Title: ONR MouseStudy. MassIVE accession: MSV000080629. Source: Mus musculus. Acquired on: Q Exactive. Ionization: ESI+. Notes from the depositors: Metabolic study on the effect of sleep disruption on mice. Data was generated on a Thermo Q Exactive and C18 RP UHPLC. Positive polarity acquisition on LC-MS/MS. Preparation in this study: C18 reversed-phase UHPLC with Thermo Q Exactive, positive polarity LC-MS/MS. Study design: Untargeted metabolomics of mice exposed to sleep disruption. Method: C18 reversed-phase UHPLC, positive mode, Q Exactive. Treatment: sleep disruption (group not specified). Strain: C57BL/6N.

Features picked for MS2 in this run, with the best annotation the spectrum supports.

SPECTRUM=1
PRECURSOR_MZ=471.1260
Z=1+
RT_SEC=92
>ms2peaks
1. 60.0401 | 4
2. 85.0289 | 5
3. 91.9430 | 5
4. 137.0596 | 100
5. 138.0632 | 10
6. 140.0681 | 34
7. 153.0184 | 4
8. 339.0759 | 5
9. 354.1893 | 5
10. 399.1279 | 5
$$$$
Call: Not annotated.

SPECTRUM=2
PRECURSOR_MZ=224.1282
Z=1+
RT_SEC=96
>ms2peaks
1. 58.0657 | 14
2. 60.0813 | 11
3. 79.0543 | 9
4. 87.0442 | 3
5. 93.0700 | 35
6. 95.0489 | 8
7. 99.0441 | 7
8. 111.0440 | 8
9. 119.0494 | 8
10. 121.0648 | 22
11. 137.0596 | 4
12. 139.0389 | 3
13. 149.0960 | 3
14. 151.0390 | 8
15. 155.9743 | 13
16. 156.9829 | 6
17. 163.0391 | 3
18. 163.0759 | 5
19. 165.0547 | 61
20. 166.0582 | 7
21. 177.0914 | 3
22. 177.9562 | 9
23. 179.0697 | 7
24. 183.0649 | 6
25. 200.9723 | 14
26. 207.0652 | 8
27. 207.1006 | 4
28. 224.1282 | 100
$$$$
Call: The ion is C12H18NO3+.
Peak formulas, by exact mass: 224.1282 precursor | 207.1006 C12H15O3+ loss of NH3 | 179.0697 C10H11O3+ loss of C2H7N | 177.0914 C11H13O2+ loss of CH5NO | 165.0547 C9H9O3+ loss of C3H9N | 163.0759 C10H11O2+ loss of C2H7NO | 151.0390 C8H7O3+ loss of C4H11N | 149.0960 C10H13O+ loss of C2H5NO2 | 139.0389 C7H7O3+ loss of C5H11N | 137.0596 C8H9O2+ loss of C4H9NO | 121.0648 C8H9O+ loss of C4H9NO2 | 119.0494 C8H7O+ loss of C4H11NO2 | 111.0440 C6H7O2+ loss of C6H11NO | 99.0441 C5H7O2+ loss of C7H11NO | 95.0489 C6H7O+ loss of C6H11NO2 | 93.0700 C7H9+ loss of C5H9NO3 | 87.0442 C4H7O2+ loss of C8H11NO | 79.0543 C6H7+ loss of C6H11NO3 | 60.0813 C3H10N+ loss of C9H8O3 | 58.0657 C3H8N+ loss of C9H10O3

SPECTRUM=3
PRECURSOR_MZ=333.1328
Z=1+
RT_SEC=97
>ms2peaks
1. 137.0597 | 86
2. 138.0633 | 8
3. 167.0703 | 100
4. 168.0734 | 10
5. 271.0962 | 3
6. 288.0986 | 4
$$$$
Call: The ion is C18H21O6+.
Peak formulas, by exact mass: 167.0703 C9H11O3+ loss of C9H10O3 | 137.0597 C8H9O2+ loss of C10H12O4

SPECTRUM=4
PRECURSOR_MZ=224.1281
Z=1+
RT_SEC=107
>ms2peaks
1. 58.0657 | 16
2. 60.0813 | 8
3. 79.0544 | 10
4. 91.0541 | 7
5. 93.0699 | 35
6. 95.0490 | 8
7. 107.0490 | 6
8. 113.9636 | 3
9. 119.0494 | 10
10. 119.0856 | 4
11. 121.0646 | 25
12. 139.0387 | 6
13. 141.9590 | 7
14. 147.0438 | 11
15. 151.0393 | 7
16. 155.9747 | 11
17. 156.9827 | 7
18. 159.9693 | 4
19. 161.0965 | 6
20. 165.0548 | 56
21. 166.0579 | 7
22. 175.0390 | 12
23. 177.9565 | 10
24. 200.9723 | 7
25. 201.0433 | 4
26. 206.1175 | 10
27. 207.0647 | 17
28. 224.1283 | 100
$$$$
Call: The ion is C12H18NO3+.
Peak formulas, by exact mass: 224.1283 precursor | 206.1175 C12H16NO2+ loss of H2O | 165.0548 C9H9O3+ loss of C3H9N | 161.0965 C11H13O+ loss of CH5NO2 | 151.0393 C8H7O3+ loss of C4H11N | 147.0438 C9H7O2+ loss of C3H11NO | 139.0387 C7H7O3+ loss of C5H11N | 121.0646 C8H9O+ loss of C4H9NO2 | 119.0856 C9H11+ loss of C3H7NO3 | 119.0494 C8H7O+ loss of C4H11NO2 | 107.0490 C7H7O+ loss of C5H11NO2 | 95.0490 C6H7O+ loss of C6H11NO2 | 93.0699 C7H9+ loss of C5H9NO3 | 91.0541 C7H7+ loss of C5H11NO3 | 79.0544 C6H7+ loss of C6H11NO3 | 60.0813 C3H10N+ loss of C9H8O3 | 58.0657 C3H8N+ loss of C9H10O3

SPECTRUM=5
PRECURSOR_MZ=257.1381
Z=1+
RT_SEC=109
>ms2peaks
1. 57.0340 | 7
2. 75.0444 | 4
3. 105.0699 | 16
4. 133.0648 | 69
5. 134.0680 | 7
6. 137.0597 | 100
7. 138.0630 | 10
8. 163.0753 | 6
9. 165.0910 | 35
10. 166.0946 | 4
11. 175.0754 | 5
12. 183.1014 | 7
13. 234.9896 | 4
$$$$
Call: The ion is C13H21O5+.
Peak formulas, by exact mass: 183.1014 C10H15O3+ loss of C3H6O2 | 175.0754 C11H11O2+ loss of C2H10O3 | 165.0910 C10H13O2+ loss of C3H8O3 | 163.0753 C10H11O2+ loss of C3H10O3 | 137.0597 C8H9O2+ loss of C5H12O3 | 133.0648 C9H9O+ loss of C4H12O4 | 105.0699 C8H9+ loss of C5H12O5 | 75.0444 C3H7O2+ loss of C10H14O3 | 57.0340 C3H5O+

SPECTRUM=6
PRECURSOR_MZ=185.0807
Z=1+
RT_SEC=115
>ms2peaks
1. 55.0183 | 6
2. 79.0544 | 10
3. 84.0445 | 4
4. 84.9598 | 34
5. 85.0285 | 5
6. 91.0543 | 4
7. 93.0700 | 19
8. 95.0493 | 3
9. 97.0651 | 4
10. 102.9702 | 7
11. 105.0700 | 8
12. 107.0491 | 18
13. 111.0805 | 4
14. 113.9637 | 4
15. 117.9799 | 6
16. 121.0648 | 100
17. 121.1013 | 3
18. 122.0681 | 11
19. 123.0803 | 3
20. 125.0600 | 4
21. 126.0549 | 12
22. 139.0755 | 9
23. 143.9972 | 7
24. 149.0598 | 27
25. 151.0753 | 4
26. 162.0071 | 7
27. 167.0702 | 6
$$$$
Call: The ion is C9H13O4+.
Peak formulas, by exact mass: 167.0702 C9H11O3+ loss of H2O | 149.0598 C9H9O2+ loss of 2 H2O | 139.0755 C8H11O2+ loss of CH2O2 | 125.0600 C7H9O2+ loss of C2H4O2 | 121.0648 C8H9O+ loss of CH2O2 + H2O | 107.0491 C7H7O+ loss of C2H6O3 | 105.0700 C8H9+ loss of CH4O4 | 97.0651 C6H9O+ loss of C3H4O3 | 93.0700 C7H9+ loss of C2H4O4 | 85.0285 C4H5O2+ loss of C5H8O2 | 79.0544 C6H7+ loss of C3H6O4 | 55.0183 C3H3O+ loss of C6H10O3

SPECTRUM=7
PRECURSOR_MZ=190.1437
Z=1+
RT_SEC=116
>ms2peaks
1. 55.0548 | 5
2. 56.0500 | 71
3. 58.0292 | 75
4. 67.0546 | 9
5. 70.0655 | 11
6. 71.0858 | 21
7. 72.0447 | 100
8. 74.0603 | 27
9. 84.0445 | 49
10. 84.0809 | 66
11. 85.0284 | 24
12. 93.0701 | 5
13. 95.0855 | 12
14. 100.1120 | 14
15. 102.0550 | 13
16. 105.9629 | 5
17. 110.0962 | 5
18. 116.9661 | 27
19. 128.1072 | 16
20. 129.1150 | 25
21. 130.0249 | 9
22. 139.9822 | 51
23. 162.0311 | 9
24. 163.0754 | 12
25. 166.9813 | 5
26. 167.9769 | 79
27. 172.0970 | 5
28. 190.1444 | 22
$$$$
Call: Likely formula C9H19NO3 ([M+H]+, ion C9H20NO3+).
Peak formulas, by exact mass: 190.1444 precursor | 128.1072 C7H14NO+ loss of C2H6O2 | 110.0962 C7H12N+ loss of C2H8O3 | 102.0550 C4H8NO2+ loss of C5H12O | 100.1120 C6H14N+ loss of C3H6O3 | 95.0855 C7H11+ loss of C2H9NO3 | 93.0701 C7H9+ loss of C2H11NO3 | 85.0284 C4H5O2+ loss of C5H15NO | 84.0809 C5H10N+ loss of C4H10O3 | 84.0445 C4H6NO+ loss of C5H14O2 | 74.0603 C3H8NO+ loss of C6H12O2 | 72.0447 C3H6NO+ loss of C6H14O2 | 71.0858 C5H11+ loss of C4H9NO3 | 70.0655 C4H8N+ loss of C5H12O3 | 67.0546 C5H7+ loss of C4H13NO3 | 58.0292 C2H4NO+ loss of C7H16O2 | 56.0500 C3H6N+ loss of C6H14O3 | 55.0548 C4H7+ loss of C5H13NO3

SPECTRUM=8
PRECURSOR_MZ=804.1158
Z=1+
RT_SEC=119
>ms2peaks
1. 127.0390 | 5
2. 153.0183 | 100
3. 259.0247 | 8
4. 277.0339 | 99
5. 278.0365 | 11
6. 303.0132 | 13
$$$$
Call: No confident match or formula.
